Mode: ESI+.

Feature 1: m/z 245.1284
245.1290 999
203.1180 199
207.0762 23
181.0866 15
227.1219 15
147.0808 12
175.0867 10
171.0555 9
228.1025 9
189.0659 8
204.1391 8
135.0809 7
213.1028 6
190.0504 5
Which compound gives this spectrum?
Composition C14H17N2O2+; not identified further. Elutes at 6.6 min.
Peak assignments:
- 147.0808: C10H11O+ loss of C4H6N2O
- 171.0555: C10H7N2O+ loss of C4H10O
- 175.0867: C10H11N2O+ loss of C4H6O
- 189.0659: C10H9N2O2+ loss of C4H8
- 203.1180: C12H15N2O+ loss of C2H2O
- 228.1025: C14H14NO2+ loss of NH3
- 245.1290: precursor

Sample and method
Source given for the study: environmental samples
Mass spectrometer: Q Exactive
Run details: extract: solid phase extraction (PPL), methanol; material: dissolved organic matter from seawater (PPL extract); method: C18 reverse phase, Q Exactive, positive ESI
Dataset: Lab ETNP 2017 and 2018
Repository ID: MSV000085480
